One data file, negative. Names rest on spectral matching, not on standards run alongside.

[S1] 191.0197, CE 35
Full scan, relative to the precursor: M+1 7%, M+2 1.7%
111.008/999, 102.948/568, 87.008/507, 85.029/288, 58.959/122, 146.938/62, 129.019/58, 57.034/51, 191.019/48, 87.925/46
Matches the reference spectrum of Citric acid. Formula C6H8O7, ion [M-H]-, structure O=C(O)CC(O)(CC(=O)O)C(=O)O. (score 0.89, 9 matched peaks). Eluted at 101 s.
Peak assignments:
- 57.034 C3H5O-
- 85.029 C4H5O2-
- 87.008 C3H3O3-
- 111.008 C5H3O3-
- 129.019 C5H5O4-
- 191.019 C6H7O7- precursor

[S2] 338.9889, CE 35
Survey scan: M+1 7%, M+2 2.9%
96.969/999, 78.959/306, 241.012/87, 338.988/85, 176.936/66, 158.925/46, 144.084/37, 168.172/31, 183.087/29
Likely formula C6H14O12P2 ([M-H]-, ion C6H13O12P2-). Class: Organooxygen compounds. (p = 0.99). Eluted at 105 s.
Peak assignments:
- 78.959 O3P-
- 96.969 H2O4P-
- 241.012 C6H10O8P-
- 338.988 C6H13O12P2- precursor
Candidates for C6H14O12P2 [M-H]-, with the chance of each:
- Fosfructose, O=P(O)(O)OCC1OC(O)(COP(=O)(O)O)C(O)C1O, p=30%
- 1,6-di-O-phosphono-fructose, O=C(COP(=O)(O)O)C(O)C(O)C(O)COP(=O)(O)O, p=14%
- Fructose 2,6-bisphosphate, O=P(O)(O)OCC1OC(CO)(OP(=O)(O)O)C(O)C1O, p=13%
- not listed, p=43%

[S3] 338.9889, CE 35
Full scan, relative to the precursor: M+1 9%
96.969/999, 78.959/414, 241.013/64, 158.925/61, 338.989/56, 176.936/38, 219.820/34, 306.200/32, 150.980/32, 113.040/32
Likely formula C6H14O12P2 ([M-H]-, ion C6H13O12P2-). (p = 0.99). Eluted at 110 s.
Peak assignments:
- 78.959 O3P-
- 96.969 H2O4P-
- 241.013 C6H10O8P-
- 338.989 C6H13O12P2- precursor
Candidates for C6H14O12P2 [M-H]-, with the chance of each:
- Fosfructose, O=P(O)(O)OCC1OC(O)(COP(=O)(O)O)C(O)C1O, p=30%
- 1,6-di-O-phosphono-fructose, O=C(COP(=O)(O)O)C(O)C(O)C(O)COP(=O)(O)O, p=14%
- Fructose 2,6-bisphosphate, O=P(O)(O)OCC1OC(CO)(OP(=O)(O)O)C(O)C1O, p=13%
- not listed, p=43%

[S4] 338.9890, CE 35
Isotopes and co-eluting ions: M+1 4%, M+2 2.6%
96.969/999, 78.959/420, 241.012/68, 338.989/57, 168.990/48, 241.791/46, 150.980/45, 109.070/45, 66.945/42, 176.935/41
Likely formula C6H14O12P2 ([M-H]-, ion C6H13O12P2-). (p = 0.98). Eluted at 115 s.
Peak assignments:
- 78.959 O3P-
- 96.969 H2O4P-
- 150.980 C3H4O5P-
- 168.990 C3H6O6P-
- 241.012 C6H10O8P-
- 338.989 C6H13O12P2- precursor
Candidates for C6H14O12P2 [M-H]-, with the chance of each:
- Fosfructose, O=P(O)(O)OCC1OC(O)(COP(=O)(O)O)C(O)C1O, p=30%
- 1,6-di-O-phosphono-fructose, O=C(COP(=O)(O)O)C(O)C(O)C(O)COP(=O)(O)O, p=14%
- Fructose 2,6-bisphosphate, O=P(O)(O)OCC1OC(CO)(OP(=O)(O)O)C(O)C1O, p=13%
- not listed, p=43%

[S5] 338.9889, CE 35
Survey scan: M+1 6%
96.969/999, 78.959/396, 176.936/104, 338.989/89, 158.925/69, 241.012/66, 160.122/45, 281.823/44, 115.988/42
Likely formula C6H14O12P2 ([M-H]-, ion C6H13O12P2-). (p = 0.99). Eluted at 121 s.
Peak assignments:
- 78.959 O3P-
- 96.969 H2O4P-
- 241.012 C6H10O8P-
- 338.989 C6H13O12P2- precursor
Candidates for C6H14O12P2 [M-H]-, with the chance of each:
- Fosfructose, O=P(O)(O)OCC1OC(O)(COP(=O)(O)O)C(O)C1O, p=30%
- 1,6-di-O-phosphono-fructose, O=C(COP(=O)(O)O)C(O)C(O)C(O)COP(=O)(O)O, p=14%
- Fructose 2,6-bisphosphate, O=P(O)(O)OCC1OC(CO)(OP(=O)(O)O)C(O)C1O, p=13%
- not listed, p=43%

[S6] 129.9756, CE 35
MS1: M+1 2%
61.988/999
No confident match or formula. Eluted at 124 s.

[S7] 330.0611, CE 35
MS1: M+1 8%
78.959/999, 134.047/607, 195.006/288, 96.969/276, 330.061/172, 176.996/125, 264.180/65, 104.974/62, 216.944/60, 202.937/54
Putatively Deoxyadenosine monophosphate (C10H14N5O6P, [M-H]-): Nc1ncnc2c1ncn2C1CC(O)C(COP(=O)(O)O)O1. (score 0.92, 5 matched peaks). Eluted at 126 s.
Peak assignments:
- 78.959 O3P- metaphosphate
- 96.969 H2O4P- dihydrogen phosphate
- 134.047 C5H4N5- deprotonated adenine
- 176.996 C5H6O5P-
- 195.006 C5H8O6P-
- 330.061 C10H13N5O6P- precursor

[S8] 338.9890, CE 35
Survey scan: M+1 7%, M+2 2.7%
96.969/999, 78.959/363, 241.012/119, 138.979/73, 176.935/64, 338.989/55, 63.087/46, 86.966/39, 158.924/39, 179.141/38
Likely formula C6H14O12P2 ([M-H]-, ion C6H13O12P2-). Class: Organooxygen compounds. (p = 0.99). Eluted at 126 s.
Peak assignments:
- 78.959 O3P-
- 96.969 H2O4P-
- 138.979 C2H4O5P-
- 241.012 C6H10O8P-
- 338.989 C6H13O12P2- precursor
Candidates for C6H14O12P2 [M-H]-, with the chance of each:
- Fosfructose, O=P(O)(O)OCC1OC(O)(COP(=O)(O)O)C(O)C1O, p=30%
- 1,6-di-O-phosphono-fructose, O=C(COP(=O)(O)O)C(O)C(O)C(O)COP(=O)(O)O, p=14%
- Fructose 2,6-bisphosphate, O=P(O)(O)OCC1OC(CO)(OP(=O)(O)O)C(O)C1O, p=13%
- not listed, p=43%

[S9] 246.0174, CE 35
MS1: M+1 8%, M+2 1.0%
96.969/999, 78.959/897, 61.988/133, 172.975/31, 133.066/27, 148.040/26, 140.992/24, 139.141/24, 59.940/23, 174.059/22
Composition C8H9NO6P-; not identified further. (p = 1.00). Eluted at 127 s.
Peak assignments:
- 78.959 O3P-
- 96.969 H2O4P-

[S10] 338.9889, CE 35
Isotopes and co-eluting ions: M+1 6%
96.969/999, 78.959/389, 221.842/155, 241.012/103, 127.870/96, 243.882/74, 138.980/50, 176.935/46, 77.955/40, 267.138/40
Likely formula C6H14O12P2 ([M-H]-, ion C6H13O12P2-). (p = 1.00). Eluted at 132 s.
Peak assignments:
- 78.959 O3P-
- 96.969 H2O4P-
- 138.980 C2H4O5P-
- 241.012 C6H10O8P-
Candidates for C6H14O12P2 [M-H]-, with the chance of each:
- 1,6-di-O-phosphono-fructose, O=C(COP(=O)(O)O)C(O)C(O)C(O)COP(=O)(O)O, p=30%
- Fosfructose, O=P(O)(O)OCC1OC(O)(COP(=O)(O)O)C(O)C1O, p=11%
- Glucose-1,6-diphosphate, O=P(O)(O)OCC1OC(OP(=O)(O)O)C(O)C(O)C1O, p=9%
- Fructose 2,6-bisphosphate, O=P(O)(O)OCC1OC(CO)(OP(=O)(O)O)C(O)C1O, p=8%
- O=C(C(CO)OP(=O)(O)O)C(O)C(O)COP(=O)(O)O, p=7%
- not listed, p=35%

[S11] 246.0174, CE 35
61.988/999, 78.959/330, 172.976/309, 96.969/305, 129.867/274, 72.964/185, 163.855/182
Composition C8H9NO6P-; not identified further. (p = 0.95). Eluted at 134 s.
Peak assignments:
- 78.959 O3P-
- 96.969 H2O4P-

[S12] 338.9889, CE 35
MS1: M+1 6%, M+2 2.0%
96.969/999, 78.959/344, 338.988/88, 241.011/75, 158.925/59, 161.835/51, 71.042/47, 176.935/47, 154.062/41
Likely formula C6H14O12P2 ([M-H]-, ion C6H13O12P2-). (p = 0.99). Eluted at 137 s.
Peak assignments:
- 78.959 O3P-
- 96.969 H2O4P-
- 241.011 C6H10O8P-
- 338.988 C6H13O12P2- precursor
Candidates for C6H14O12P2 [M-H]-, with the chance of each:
- Fosfructose, O=P(O)(O)OCC1OC(O)(COP(=O)(O)O)C(O)C1O, p=30%
- 1,6-di-O-phosphono-fructose, O=C(COP(=O)(O)O)C(O)C(O)C(O)COP(=O)(O)O, p=14%
- Fructose 2,6-bisphosphate, O=P(O)(O)OCC1OC(CO)(OP(=O)(O)O)C(O)C1O, p=13%
- not listed, p=43%

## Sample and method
Source: Vibrio cholerae
Acquired on: Thermo Fusion Orbitrap
Method: rp neg
Strain: N16961 background
Material: bacterial cells
Run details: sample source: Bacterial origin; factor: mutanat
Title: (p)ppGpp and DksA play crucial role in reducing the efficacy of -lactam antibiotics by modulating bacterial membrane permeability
